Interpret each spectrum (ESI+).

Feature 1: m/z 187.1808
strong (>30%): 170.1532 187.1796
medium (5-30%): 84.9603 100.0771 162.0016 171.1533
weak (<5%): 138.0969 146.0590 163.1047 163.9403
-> C10H23N2O+; most likely C10H22N2O as [M+H]+. No structure assigned. Estimated probability 0.94. Eluted at 106 s.
Assigned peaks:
170.1532 = C10H20NO+
187.1796 = C10H23N2O+ precursor

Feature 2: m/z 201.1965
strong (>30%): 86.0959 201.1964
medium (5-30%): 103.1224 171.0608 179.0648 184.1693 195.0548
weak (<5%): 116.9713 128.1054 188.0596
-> C11H25N2O+; most likely C11H24N2O as [M+H]+. No structure assigned. Estimated probability 0.97. Eluted at 130 s.
Assigned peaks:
86.0959 = C5H12N+
103.1224 = C5H15N2+
184.1693 = C11H22NO+
201.1964 = C11H25N2O+ precursor

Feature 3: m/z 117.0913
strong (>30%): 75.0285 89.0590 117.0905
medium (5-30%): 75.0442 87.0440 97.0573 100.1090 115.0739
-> C6H13O2+; most likely C6H12O2 as [M+H]+. No structure assigned. Estimated probability 0.99. Eluted at 194 s.
Possible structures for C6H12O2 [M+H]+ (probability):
Butyl acetate, CCCCOC(C)=O: 0.42
Methyl pentanoate, CCCCC(=O)OC: 0.12
5-methyl-1,4-dioxepane, CC1CCOCCO1: 0.06
something else: 0.40
Assigned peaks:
75.0442 = C3H7O2+
87.0440 = C4H7O2+
89.0590 = C4H9O2+
117.0905 = C6H13O2+ precursor

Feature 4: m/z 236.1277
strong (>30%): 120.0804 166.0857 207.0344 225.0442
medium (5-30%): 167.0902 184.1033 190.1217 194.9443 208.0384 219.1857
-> C13H18NO3+; most likely C13H17NO3 as [M+H]+. No structure assigned. Class: Carboxylic acids and derivatives. Estimated probability 0.93. Eluted at 197 s.
Possible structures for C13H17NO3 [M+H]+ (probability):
2-(2-methylpropanoylamino)-3-phenylpropanoic acid, CC(C)C(=O)NC(Cc1ccccc1)C(=O)O: 0.22
Phe-C4:0, CCCC(=O)NC(Cc1ccccc1)C(=O)O: 0.13
something else: 0.65
Assigned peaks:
120.0804 = C8H10N+
166.0857 = C9H12NO2+
190.1217 = C12H16NO+

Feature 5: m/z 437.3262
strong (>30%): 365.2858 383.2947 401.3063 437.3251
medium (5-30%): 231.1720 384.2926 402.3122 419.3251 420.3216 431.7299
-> Composition C26H45O5+; not identified further. Class: Steroids and steroid derivatives. Estimated probability 0.97. Eluted at 249 s.
Possible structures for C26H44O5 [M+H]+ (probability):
CC(CCCCC(=O)O)C1CCC2C3C(O)C(O)C4CC(O)CCC4(C)C3CCC12C: 0.22
CCC1C(O)C2C3CCC(C(C)CCC(=O)O)C3(C)CC(O)C2C2(C)CCC(O)CC12: 0.09
CCOC(=O)CCC(C)C1CCC2C3C(O)C(O)C4CC(O)CCC4(C)C3CCC12C: 0.06
CCC1C(O)C2C(CC(O)C3(C)C(C(C)CCC(=O)O)CCC23)C2(C)CCC(O)CC12: 0.05
CCC1C(O)C2C(CCC3(C)C2CC(O)C3C(C)CCC(=O)O)C2(C)CCC(O)CC12: 0.05
something else: 0.53
Assigned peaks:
365.2858 = C26H37O+
383.2947 = C26H39O2+
401.3063 = C26H41O3+
437.3251 = C26H45O5+ precursor

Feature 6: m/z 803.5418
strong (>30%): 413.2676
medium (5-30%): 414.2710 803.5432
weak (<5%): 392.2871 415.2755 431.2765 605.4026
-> Composition C48H76NaO8+; not identified further. Class: Steroids and steroid derivatives. Estimated probability 1.00. Eluted at 297 s.

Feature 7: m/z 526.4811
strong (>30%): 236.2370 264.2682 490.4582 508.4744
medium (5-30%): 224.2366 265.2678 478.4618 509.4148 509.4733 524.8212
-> Composition C32H64NO4+; not identified further. Estimated probability 1.00. Eluted at 533 s.
Assigned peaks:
224.2366 = C15H30N+
236.2370 = C16H30N+
264.2682 = C18H34N+
478.4618 = C31H60NO2+
490.4582 = C32H60NO2+
508.4744 = C32H62NO3+

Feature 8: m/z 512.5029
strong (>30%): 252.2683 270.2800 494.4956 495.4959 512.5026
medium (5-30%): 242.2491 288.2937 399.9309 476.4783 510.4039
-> C32H66NO3+; most likely C32H65NO3 as [M+H]+. No structure assigned. Class: Sphingolipids. Estimated probability 0.94. Eluted at 560 s.
Assigned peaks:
242.2491 = C15H32NO+
252.2683 = C17H34N+
270.2800 = C17H36NO+
494.4956 = C32H64NO2+
512.5026 = C32H66NO3+ precursor

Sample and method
Sample origin: Homo sapiens
MS platform: impact
Sample metadata: clinical group: healthy; method: C18 reverse phase, ESI positive, Maxis Impact HD; time: day 18; extract: ethanol-water (9:1); material: feces
Study: Malawi Legume Study
